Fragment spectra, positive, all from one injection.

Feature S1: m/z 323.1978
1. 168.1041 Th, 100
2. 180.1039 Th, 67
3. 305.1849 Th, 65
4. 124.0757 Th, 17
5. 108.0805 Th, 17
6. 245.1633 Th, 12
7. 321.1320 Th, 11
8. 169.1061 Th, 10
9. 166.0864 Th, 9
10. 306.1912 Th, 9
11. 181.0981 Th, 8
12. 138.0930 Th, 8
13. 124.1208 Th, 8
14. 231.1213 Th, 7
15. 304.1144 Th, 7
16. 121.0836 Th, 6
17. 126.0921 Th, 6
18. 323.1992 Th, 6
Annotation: Best ion formula, uncertain: C17H27N2O4+. Elutes at 3.5 min.
Peaks:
  323.1992 = C17H27N2O4+ (precursor)
  305.1849 = C17H25N2O3+ loss of H2O
  181.0981 = C9H13N2O2+
  180.1039 = C10H14NO2+
  168.1041 = C9H14NO2+
  166.0864 = C9H12NO2+
  138.0930 = C8H12NO+
  126.0921 = C7H12NO+
  124.0757 = C7H10NO+
  108.0805 = C7H10N+

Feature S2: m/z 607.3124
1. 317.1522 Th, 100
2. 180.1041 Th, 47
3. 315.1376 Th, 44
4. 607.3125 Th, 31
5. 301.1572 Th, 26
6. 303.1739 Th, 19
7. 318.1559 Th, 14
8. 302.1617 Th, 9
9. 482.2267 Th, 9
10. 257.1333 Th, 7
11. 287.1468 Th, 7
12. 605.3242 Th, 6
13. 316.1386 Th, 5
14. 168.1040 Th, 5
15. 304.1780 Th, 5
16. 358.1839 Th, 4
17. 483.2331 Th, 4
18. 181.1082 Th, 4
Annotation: Likely formula C33H42N4O7 ([M+H]+, ion C33H43N4O7+). Class: Tetrapyrroles and derivatives. Elutes at 4.3 min.
Peaks:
  607.3125 = C33H43N4O7+ (precursor)
  358.1839 = C24H24NO2+
  317.1522 = C17H21N2O4+
  301.1572 = C17H21N2O3+
  287.1468 = C21H19O+
  180.1041 = C10H14NO2+
  168.1040 = C9H14NO2+
Structure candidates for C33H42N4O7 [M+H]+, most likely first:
  C=CC1=C(C)C(Cc2[nH]c(Cc3[nH]c(C=C4NC(=O)C(C)C4CC)c(C)c3CCC(=O)O)c(CC(O)C(=O)O)c2C)NC1=O: 8%
  C=CC1=C(C)C(Cc2[nH]c(Cc3[nH]c(C=C4NC(=O)C(C)C4CCO)c(C)c3CCC(=O)O)c(CCC(=O)O)c2C)NC1=O: 4%
  C=CC1=C(C)C(Cc2[nH]c(Cc3[nH]c(C=C4NC(=O)C(C)C4C(C)O)c(C)c3CCC(=O)O)c(CCC(=O)O)c2C)NC1=O: 4%
  CC=C1C(=O)NC(Cc2[nH]c(Cc3[nH]c(C=C4NC(=O)C(C)C4CC)c(C)c3CCC(=O)O)c(CCC(=O)O)c2C)C1=CO: 3%
  none of these: 81%

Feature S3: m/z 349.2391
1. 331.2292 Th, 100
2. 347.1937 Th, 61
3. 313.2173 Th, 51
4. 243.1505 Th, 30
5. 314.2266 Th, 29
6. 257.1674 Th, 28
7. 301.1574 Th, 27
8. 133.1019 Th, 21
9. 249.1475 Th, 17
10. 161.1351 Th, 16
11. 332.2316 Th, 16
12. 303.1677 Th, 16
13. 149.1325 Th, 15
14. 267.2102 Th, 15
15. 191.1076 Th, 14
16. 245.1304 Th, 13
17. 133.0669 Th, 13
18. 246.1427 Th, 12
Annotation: Composition C21H33O4+; not identified further. Elutes at 4.6 min.
Peaks:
  331.2292 = C21H31O3+ loss of H2O
  313.2173 = C21H29O2+ loss of 2 H2O
  267.2102 = C20H27+ loss of CH6O4
  249.1475 = C15H21O3+
  191.1076 = C12H15O2+
  161.1351 = C12H17+
  149.1325 = C11H17+
  133.1019 = C10H13+
  133.0669 = C9H9O+
Structure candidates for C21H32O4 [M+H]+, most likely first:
  Alfadolone, CC12CC(=O)C3C(CCC4CC(O)CCC43C)C1CCC2C(=O)CO: 24%
  CC(=O)C1(O)CCC2C3CCC4CC(O)CCC4(C)C3C(=O)CC21C: 9%
  none of these: 67%

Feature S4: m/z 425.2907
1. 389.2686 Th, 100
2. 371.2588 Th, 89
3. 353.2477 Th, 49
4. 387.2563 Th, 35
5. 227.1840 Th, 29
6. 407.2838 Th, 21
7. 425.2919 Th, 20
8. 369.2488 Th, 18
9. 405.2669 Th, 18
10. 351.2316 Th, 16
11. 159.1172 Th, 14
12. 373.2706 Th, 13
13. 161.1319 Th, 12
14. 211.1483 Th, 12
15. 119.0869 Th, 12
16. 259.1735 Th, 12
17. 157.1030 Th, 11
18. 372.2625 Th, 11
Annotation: Likely formula C24H40O6 ([M+H]+, ion C24H41O6+). Class: Steroids and steroid derivatives. Elutes at 4.6 min.
Peaks:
  425.2919 = C24H41O6+ (precursor)
  407.2838 = C24H39O5+ loss of H2O
  389.2686 = C24H37O4+ loss of 2 H2O
  371.2588 = C24H35O3+ loss of 3 H2O
  353.2477 = C24H33O2+ loss of H8O4
  211.1483 = C16H19+
  161.1319 = C12H17+
  159.1172 = C12H15+
  157.1030 = C12H13+
  119.0869 = C9H11+

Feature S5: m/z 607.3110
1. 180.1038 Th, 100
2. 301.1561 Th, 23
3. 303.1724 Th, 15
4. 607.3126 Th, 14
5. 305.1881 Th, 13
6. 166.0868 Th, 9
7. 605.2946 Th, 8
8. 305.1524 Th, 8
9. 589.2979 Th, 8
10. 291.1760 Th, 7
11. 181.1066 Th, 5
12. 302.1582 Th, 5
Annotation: Likely formula C33H42N4O7 ([M+H]+, ion C33H43N4O7+). Class: Tetrapyrroles and derivatives. Elutes at 4.9 min.
Peaks:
  607.3126 = C33H43N4O7+ (precursor)
  305.1881 = C17H25N2O3+
  303.1724 = C17H23N2O3+
  180.1038 = C10H14NO2+
  166.0868 = C9H12NO2+

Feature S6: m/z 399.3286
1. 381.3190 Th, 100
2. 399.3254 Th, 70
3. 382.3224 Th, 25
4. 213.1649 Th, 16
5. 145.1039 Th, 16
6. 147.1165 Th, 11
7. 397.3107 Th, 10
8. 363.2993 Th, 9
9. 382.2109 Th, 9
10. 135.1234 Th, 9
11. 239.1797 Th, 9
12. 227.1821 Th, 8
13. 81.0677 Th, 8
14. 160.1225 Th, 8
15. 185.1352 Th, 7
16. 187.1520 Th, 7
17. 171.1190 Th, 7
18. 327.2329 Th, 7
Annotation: Composition C27H43O2+; not identified further. Class: Steroids and steroid derivatives. Elutes at 5.0 min.
Peaks:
  399.3254 = C27H43O2+ (precursor)
  381.3190 = C27H41O+ loss of H2O
  327.2329 = C22H31O2+ loss of C5H12
  239.1797 = C18H23+
  227.1821 = C17H23+
  213.1649 = C16H21+
  185.1352 = C14H17+
  171.1190 = C13H15+
  147.1165 = C11H15+
  145.1039 = C11H13+

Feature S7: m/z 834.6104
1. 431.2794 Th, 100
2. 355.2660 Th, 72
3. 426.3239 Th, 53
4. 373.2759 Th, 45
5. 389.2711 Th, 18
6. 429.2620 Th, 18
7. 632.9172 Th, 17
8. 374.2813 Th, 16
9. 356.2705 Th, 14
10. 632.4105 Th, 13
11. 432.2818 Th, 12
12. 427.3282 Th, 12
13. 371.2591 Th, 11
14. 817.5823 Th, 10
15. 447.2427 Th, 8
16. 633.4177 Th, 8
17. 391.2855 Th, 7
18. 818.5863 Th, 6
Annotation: Composition C48H84NO10+; not identified further. Class: Steroids and steroid derivatives. Elutes at 5.4 min.
Peaks:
  818.5863 = C47H80NO10+ loss of CH4
  817.5823 = C48H81O10+ loss of NH3
  447.2427 = C25H35O7+
  391.2855 = C24H39O4+
  389.2711 = C24H37O4+
  373.2759 = C24H37O3+
  371.2591 = C24H35O3+
  355.2660 = C24H35O2+

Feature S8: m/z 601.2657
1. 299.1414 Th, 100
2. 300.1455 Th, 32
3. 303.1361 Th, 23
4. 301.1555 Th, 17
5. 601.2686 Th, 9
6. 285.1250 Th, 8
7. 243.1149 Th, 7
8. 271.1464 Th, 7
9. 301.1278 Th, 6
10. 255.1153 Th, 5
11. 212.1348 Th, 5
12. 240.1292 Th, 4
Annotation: Composition C33H37N4O7+; not identified further. Class: Tetrapyrroles and derivatives. Elutes at 5.5 min.
Peaks:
  601.2686 = C33H37N4O7+ (precursor)
  303.1361 = C16H19N2O4+
  299.1414 = C17H19N2O3+
  271.1464 = C16H19N2O2+
  255.1153 = C15H15N2O2+
  243.1149 = C14H15N2O2+

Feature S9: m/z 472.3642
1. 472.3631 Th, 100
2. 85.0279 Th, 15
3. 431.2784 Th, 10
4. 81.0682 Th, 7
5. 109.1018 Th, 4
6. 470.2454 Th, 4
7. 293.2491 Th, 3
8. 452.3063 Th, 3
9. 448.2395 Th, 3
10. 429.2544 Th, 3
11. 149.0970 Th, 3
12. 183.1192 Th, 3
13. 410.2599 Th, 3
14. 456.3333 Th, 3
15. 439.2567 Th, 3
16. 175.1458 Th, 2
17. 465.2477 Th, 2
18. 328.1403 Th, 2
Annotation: acylcarnitine; CAR 19:1;O2; C26H49NO6; [M+H]+. Elutes at 5.6 min.
Peaks:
  472.3631 = C26H50NO6+ (precursor)
  456.3333 = C25H46NO6+ loss of CH4
  293.2491 = C19H33O2+
  183.1192 = C14H15+
  149.0970 = C10H13O+
  109.1018 = C8H13+
  85.0279 = C4H5O2+

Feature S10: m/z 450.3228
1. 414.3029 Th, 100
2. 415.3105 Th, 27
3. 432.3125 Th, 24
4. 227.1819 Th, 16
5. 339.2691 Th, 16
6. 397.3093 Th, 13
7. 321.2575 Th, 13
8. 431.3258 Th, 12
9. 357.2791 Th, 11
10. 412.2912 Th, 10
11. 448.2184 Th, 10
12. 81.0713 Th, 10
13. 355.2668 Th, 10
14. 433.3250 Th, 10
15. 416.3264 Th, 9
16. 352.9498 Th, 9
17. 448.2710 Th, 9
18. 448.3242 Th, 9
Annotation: Composition C26H44NO5+; not identified further. Elutes at 6.0 min.
Peaks:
  432.3125 = C26H42NO4+ loss of H2O
  414.3029 = C26H40NO3+ loss of 2 H2O
  357.2791 = C24H37O2+ loss of C2H7NO3
  355.2668 = C24H35O2+ loss of C2H9NO3
  339.2691 = C24H35O+
  321.2575 = C24H33+
  227.1819 = C17H23+
  81.0713 = C6H9+

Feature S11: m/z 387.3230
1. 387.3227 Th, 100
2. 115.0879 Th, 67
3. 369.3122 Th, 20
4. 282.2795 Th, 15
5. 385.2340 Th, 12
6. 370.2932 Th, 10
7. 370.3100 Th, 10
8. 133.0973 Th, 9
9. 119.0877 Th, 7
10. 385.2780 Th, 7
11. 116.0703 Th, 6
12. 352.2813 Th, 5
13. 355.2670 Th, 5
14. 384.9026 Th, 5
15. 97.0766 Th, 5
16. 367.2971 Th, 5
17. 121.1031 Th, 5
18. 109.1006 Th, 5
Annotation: Likely formula C21H42N2O4 ([M+H]+, ion C21H43N2O4+). Class: Carboxylic acids and derivatives. Elutes at 6.5 min.
Peaks:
  387.3227 = C21H43N2O4+ (precursor)
  369.3122 = C21H41N2O3+ loss of H2O
  282.2795 = C18H36NO+
  133.0973 = C5H13N2O2+
  121.1031 = C9H13+
  119.0877 = C9H11+
  116.0703 = C5H10NO2+
  115.0879 = C5H11N2O+
  109.1006 = C8H13+
  97.0766 = C5H9N2+
Structure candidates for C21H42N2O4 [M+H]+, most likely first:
  3-hydroxyhexadecanoyl ornithine, CCCCCCCCCCCCCC(O)CC(=O)NC(CCCN)C(=O)O: 12%
  CCCCCCCCCCCCCC(O)CC(=O)NCCCC(N)C(=O)O (in silico): 4%
  none of these: 84%

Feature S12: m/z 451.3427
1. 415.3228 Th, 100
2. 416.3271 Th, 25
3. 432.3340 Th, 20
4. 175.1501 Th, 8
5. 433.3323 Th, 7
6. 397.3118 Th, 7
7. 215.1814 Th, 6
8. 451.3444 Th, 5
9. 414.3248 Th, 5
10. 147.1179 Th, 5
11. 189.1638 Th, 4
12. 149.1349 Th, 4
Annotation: Likely formula C27H46O5 ([M+H]+, ion C27H47O5+). Elutes at 6.7 min.
Peaks:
  451.3444 = C27H47O5+ (precursor)
  433.3323 = C27H45O4+ loss of H2O
  415.3228 = C27H43O3+ loss of 2 H2O
  397.3118 = C27H41O2+ loss of 3 H2O
  215.1814 = C16H23+
  189.1638 = C14H21+
  175.1501 = C13H19+
  149.1349 = C11H17+
  147.1179 = C11H15+

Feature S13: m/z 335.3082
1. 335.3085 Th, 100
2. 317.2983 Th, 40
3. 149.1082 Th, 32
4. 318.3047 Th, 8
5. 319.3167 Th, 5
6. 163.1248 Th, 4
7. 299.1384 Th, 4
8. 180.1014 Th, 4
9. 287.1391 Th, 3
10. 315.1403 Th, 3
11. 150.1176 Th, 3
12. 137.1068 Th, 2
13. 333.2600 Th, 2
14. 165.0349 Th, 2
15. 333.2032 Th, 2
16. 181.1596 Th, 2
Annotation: Best formula C21H38N2O as [M+H]+; not identified further. Elutes at 7.6 min.
Peaks:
  335.3085 = C21H39N2O+ (precursor)
  317.2983 = C21H37N2+ loss of H2O
  181.1596 = C12H21O+
  163.1248 = C10H15N2+
  149.1082 = C9H13N2+
  137.1068 = C8H13N2+

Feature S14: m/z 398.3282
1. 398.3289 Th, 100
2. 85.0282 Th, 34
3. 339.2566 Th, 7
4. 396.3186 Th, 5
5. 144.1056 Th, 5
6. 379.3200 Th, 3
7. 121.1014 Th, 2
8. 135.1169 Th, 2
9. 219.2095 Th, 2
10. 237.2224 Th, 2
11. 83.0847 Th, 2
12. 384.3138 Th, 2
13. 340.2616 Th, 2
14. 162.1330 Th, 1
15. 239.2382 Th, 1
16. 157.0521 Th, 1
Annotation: Composition C23H44NO4+; not identified further. Class: Fatty Acyls. Elutes at 7.7 min.
Peaks:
  398.3289 = C23H44NO4+ (precursor)
  384.3138 = C22H42NO4+ loss of CH2
  339.2566 = C20H35O4+ loss of C3H9N
  239.2382 = C16H31O+
  237.2224 = C16H29O+
  157.0521 = C7H9O4+
  135.1169 = C10H15+
  121.1014 = C9H13+
  85.0282 = C4H5O2+
  83.0847 = C6H11+

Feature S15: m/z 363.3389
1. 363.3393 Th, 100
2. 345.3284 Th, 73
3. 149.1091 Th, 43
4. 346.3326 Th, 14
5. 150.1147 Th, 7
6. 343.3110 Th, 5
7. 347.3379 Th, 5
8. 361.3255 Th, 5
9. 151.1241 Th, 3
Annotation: Composition C23H43N2O+; not identified further. Elutes at 8.4 min.
Peaks:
  363.3393 = C23H43N2O+ (precursor)
  345.3284 = C23H41N2+ loss of H2O
  151.1241 = C9H15N2+
  149.1091 = C9H13N2+

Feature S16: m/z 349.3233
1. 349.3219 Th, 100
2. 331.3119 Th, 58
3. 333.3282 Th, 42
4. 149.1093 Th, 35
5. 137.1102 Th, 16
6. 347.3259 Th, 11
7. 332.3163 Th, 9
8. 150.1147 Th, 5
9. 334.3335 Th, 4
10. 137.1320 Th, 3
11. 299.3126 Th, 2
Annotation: Level 4: C22H40N2O | [M+H]+. Elutes at 8.4 min.
Peaks:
  349.3219 = C22H41N2O+ (precursor)
  331.3119 = C22H39N2+ loss of H2O
  149.1093 = C9H13N2+
  137.1320 = C10H17+
  137.1102 = C8H13N2+

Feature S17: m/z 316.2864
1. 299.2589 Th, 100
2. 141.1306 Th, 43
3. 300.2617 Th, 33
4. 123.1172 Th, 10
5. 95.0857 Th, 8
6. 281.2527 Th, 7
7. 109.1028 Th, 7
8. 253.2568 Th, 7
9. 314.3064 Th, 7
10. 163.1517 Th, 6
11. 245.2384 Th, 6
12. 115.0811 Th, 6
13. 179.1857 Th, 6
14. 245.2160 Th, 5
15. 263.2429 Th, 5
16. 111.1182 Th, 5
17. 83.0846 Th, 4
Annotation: Likely formula C18H34O3 ([M+NH4]+, ion C18H38NO3+). Class: Fatty Acyls. Elutes at 8.8 min.
Peaks:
  299.2589 = C18H35O3+ loss of NH3
  281.2527 = C18H33O2+ loss of H2O + NH3
  253.2568 = C17H33O+ loss of CH5NO2
  123.1172 = C9H15+
  111.1182 = C8H15+
  109.1028 = C8H13+
  95.0857 = C7H11+
  83.0846 = C6H11+
Structure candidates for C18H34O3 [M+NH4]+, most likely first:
  10-Oxooctadecanoic acid, CCCCCCCCC(=O)CCCCCCCCC(=O)O: 28%
  FA 18:1+1O, CCCCCCCCC1OC1CCCCCCCC(=O)O: 5%
  none of these: 67%

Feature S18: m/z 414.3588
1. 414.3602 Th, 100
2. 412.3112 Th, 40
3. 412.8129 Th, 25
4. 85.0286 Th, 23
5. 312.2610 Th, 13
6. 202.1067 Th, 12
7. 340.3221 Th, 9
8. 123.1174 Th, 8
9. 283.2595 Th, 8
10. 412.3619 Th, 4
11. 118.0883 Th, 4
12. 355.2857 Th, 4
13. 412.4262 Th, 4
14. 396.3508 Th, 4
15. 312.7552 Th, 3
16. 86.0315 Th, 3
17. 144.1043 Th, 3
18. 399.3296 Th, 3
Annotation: Fragments are those of a acylcarnitine. Mass fits CAR 17:0, C24H47NO4, as [M+H]+. The spectrum gives chain length, not branching or attachment site. Elutes at 8.8 min.
Peaks:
  414.3602 = C24H48NO4+ (precursor)
  396.3508 = C24H46NO3+ loss of H2O
  355.2857 = C21H39O4+ loss of C3H9N
  340.3221 = C21H42NO2+ loss of C3H6O2
  202.1067 = C9H16NO4+
  144.1043 = C7H14NO2+
  123.1174 = C9H15+
  118.0883 = C5H12NO2+
  85.0286 = C4H5O2+

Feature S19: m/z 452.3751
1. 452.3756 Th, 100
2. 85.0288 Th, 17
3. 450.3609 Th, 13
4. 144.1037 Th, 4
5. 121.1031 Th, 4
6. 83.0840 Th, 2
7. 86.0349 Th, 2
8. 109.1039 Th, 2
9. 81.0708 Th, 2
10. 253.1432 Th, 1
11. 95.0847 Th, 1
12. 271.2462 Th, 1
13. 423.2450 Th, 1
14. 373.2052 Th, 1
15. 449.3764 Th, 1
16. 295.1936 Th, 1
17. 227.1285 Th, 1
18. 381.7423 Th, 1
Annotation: Composition C27H50NO4+; not identified further. Elutes at 8.9 min.
Peaks:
  452.3756 = C27H50NO4+ (precursor)
  295.1936 = C17H27O4+
  253.1432 = C14H21O4+
  227.1285 = C12H19O4+
  144.1037 = C7H14NO2+
  121.1031 = C9H13+
  109.1039 = C8H13+
  95.0847 = C7H11+
  85.0288 = C4H5O2+
  81.0708 = C6H9+

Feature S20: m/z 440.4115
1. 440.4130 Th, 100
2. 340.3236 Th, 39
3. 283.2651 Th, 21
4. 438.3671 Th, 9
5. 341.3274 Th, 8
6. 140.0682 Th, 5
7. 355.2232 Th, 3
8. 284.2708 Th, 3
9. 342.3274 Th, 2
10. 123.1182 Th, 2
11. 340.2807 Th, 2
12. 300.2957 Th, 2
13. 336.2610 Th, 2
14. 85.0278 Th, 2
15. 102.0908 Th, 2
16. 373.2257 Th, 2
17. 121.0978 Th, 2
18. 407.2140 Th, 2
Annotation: Likely formula C27H53NO3 ([M+H]+, ion C27H54NO3+). Elutes at 8.9 min.
Peaks:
  440.4130 = C27H54NO3+ (precursor)
  340.3236 = C21H42NO2+
  283.2651 = C18H35O2+
  123.1182 = C9H15+
  102.0908 = C5H12NO+
  85.0278 = C4H5O2+
Structure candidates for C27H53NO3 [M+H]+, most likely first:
  CCCCCCCCCCCCCCCC(=O)OCCN1C(C)(C)CC(O)CC1(C)C (in silico): 21%
  none of these: 79%

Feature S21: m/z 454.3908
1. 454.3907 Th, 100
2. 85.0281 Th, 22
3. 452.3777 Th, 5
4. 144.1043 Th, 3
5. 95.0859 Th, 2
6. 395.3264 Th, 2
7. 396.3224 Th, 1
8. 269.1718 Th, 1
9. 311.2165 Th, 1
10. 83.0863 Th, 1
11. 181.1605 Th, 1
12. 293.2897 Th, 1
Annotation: Composition C27H52NO4+; not identified further. Class: Fatty Acyls. Elutes at 9.5 min.
Peaks:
  454.3907 = C27H52NO4+ (precursor)
  293.2897 = C20H37O+
  181.1605 = C12H21O+
  144.1043 = C7H14NO2+
  95.0859 = C7H11+
  85.0281 = C4H5O2+
  83.0863 = C6H11+

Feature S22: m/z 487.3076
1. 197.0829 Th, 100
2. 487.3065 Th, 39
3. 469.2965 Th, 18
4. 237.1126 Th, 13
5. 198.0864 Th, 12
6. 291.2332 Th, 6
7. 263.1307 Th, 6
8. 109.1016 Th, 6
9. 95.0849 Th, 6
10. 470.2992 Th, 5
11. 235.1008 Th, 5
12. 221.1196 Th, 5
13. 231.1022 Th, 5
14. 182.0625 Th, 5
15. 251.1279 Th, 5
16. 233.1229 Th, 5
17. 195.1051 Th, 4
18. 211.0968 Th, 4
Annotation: Composition C29H43O6+; not identified further. Elutes at 9.6 min.
Peaks:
  487.3065 = C29H43O6+ (precursor)
  469.2965 = C29H41O5+ loss of H2O
  291.2332 = C19H31O2+
  263.1307 = C15H19O4+
  251.1279 = C14H19O4+
  237.1126 = C13H17O4+
  235.1008 = C13H15O4+
  231.1022 = C14H15O3+
  221.1196 = C13H17O3+
  211.0968 = C11H15O4+
  197.0829 = C10H13O4+
  195.1051 = C11H15O3+
  109.1016 = C8H13+
  95.0849 = C7H11+

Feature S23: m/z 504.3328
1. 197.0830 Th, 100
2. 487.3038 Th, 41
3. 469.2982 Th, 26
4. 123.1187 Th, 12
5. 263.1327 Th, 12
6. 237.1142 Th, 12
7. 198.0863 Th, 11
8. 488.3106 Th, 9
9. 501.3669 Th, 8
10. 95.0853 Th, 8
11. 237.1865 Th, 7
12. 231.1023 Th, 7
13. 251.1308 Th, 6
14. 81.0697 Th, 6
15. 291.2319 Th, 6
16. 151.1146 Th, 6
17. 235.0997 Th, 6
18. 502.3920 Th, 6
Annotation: Likely formula C29H42O6 ([M+NH4]+, ion C29H46NO6+). Elutes at 9.6 min.
Peaks:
  487.3038 = C29H43O6+ loss of NH3
  469.2982 = C29H41O5+ loss of H2O + NH3
  291.2319 = C19H31O2+
  251.1308 = C14H19O4+
  237.1865 = C15H25O2+
  237.1142 = C13H17O4+
  235.0997 = C13H15O4+
  231.1023 = C14H15O3+
  197.0830 = C10H13O4+
  151.1146 = C10H15O+
  123.1187 = C9H15+
  95.0853 = C7H11+
  81.0697 = C6H9+

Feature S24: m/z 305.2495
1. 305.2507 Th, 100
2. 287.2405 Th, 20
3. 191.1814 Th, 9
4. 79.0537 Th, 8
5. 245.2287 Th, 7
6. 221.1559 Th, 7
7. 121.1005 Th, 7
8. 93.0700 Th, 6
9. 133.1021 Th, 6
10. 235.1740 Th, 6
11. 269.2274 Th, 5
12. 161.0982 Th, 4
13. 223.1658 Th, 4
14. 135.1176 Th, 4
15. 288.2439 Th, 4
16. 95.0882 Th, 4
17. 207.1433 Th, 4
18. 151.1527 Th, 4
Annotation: Composition C20H33O2+; not identified further. Elutes at 9.7 min.
Peaks:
  305.2507 = C20H33O2+ (precursor)
  287.2405 = C20H31O+ loss of H2O
  269.2274 = C20H29+ loss of 2 H2O
  245.2287 = C18H29+ loss of C2H4O2
  221.1559 = C14H21O2+ loss of C6H12
  191.1814 = C14H23+
  161.0982 = C11H13O+
  135.1176 = C10H15+
  133.1021 = C10H13+
  121.1005 = C9H13+
  93.0700 = C7H9+
  79.0537 = C6H7+

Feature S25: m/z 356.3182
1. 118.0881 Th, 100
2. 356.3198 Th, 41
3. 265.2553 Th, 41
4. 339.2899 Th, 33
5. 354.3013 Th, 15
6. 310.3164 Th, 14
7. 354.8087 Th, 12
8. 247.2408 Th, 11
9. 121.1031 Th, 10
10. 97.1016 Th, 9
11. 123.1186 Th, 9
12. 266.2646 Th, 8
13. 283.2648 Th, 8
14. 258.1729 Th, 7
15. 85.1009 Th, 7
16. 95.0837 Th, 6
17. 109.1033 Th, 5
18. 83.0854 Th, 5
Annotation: Composition C21H42NO3+; not identified further. Elutes at 9.9 min.
Peaks:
  356.3198 = C21H42NO3+ (precursor)
  339.2899 = C21H39O3+ loss of NH3
  310.3164 = C20H40NO+ loss of CH2O2
  283.2648 = C18H35O2+ loss of C3H7NO
  265.2553 = C18H33O+ loss of C3H9NO2
  123.1186 = C9H15+
  121.1031 = C9H13+
  118.0881 = C5H12NO2+
  109.1033 = C8H13+
  97.1016 = C7H13+
  85.1009 = C6H13+
  83.0854 = C6H11+

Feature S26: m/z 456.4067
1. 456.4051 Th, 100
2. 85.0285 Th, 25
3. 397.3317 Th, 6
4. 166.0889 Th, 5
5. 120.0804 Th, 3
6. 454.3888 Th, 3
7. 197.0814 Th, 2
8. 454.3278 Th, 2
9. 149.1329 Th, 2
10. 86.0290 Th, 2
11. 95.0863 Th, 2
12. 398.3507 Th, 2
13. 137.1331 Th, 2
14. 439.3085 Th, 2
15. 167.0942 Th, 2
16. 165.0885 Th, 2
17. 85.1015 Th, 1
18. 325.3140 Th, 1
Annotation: Level 3: CAR 20:0 | C27H53NO4 | [M+H]+. Elutes at 10.2 min.
Peaks:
  456.4051 = C27H54NO4+ (precursor)
  397.3317 = C24H45O4+ loss of C3H9N
  325.3140 = C21H41O2+
  166.0889 = C9H12NO2+
  149.1329 = C11H17+
  137.1331 = C10H17+
  120.0804 = C8H10N+
  95.0863 = C7H11+
  85.1015 = C6H13+
  85.0285 = C4H5O2+

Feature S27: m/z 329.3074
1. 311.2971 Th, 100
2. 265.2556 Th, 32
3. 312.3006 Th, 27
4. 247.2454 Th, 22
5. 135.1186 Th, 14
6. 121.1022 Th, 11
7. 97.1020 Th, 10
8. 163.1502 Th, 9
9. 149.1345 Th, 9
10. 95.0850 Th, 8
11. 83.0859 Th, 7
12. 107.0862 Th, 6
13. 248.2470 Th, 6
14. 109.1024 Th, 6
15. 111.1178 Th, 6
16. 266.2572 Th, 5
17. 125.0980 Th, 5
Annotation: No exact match. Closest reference: MG 18:1 ([M+H]+ 357.2999), shifted by -27.9949 (-CO). That gives C20H40O3 ([M+H]+). Treat the relationship as a lead only. Elutes at 10.4 min.
Peaks:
  311.2971 = C20H39O2+ loss of H2O
  265.2556 = C18H33O+ loss of C2H8O2
  247.2454 = C18H31+ loss of C2H10O3
  163.1502 = C12H19+
  149.1345 = C11H17+
  135.1186 = C10H15+
  125.0980 = C8H13O+
  121.1022 = C9H13+
  111.1178 = C8H15+
  109.1024 = C8H13+
  107.0862 = C8H11+
  97.1020 = C7H13+
  95.0850 = C7H11+
  83.0859 = C6H11+

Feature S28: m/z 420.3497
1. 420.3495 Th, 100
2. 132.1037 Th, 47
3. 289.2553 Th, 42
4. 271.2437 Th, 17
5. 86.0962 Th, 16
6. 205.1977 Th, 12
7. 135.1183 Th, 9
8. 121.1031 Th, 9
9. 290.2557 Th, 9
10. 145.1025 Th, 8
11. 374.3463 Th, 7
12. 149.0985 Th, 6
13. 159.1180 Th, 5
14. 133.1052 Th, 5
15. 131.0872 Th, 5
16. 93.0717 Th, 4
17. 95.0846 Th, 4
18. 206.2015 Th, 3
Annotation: Likely formula C26H45NO3 ([M+H]+, ion C26H46NO3+). Class: Carboxylic acids and derivatives. Elutes at 10.5 min.
Peaks:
  420.3495 = C26H46NO3+ (precursor)
  374.3463 = C25H44NO+ loss of CH2O2
  289.2553 = C20H33O+
  271.2437 = C20H31+
  205.1977 = C15H25+
  159.1180 = C12H15+
  149.0985 = C10H13O+
  145.1025 = C11H13+
  135.1183 = C10H15+
  132.1037 = C6H14NO2+
  131.0872 = C10H11+
  121.1031 = C9H13+
  95.0846 = C7H11+
  93.0717 = C7H9+
  86.0962 = C5H12N+

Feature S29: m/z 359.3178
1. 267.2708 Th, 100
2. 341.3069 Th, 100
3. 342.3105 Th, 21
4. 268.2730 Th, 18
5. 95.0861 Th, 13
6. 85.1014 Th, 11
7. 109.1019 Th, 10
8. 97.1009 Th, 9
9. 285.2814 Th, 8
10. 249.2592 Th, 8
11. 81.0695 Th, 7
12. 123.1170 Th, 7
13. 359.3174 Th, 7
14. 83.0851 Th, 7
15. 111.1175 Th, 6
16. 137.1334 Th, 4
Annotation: [M+H]+ of C21H42O4. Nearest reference: MG 18:0; the fit is partial. (monoacylglycerol). Elutes at 10.6 min.
Peaks:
  359.3174 = C21H43O4+ (precursor)
  341.3069 = C21H41O3+ loss of H2O
  285.2814 = C18H37O2+ loss of C3H6O2
  267.2708 = C18H35O+ loss of C3H8O3
  249.2592 = C18H33+
  137.1334 = C10H17+
  123.1170 = C9H15+
  111.1175 = C8H15+
  109.1019 = C8H13+
  97.1009 = C7H13+
  95.0861 = C7H11+
  85.1014 = C6H13+
  83.0851 = C6H11+
  81.0695 = C6H9+

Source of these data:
Species: Mus musculus
Acquired on: maXis
Study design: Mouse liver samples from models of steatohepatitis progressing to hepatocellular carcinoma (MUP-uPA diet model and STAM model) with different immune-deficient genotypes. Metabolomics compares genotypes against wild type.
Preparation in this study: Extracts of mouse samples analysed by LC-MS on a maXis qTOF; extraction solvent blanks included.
Model: MUP-uPA
Genotype: Cd8a knockout
Project: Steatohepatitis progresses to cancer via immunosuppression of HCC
Keywords: HCC, NAFLD, NASH
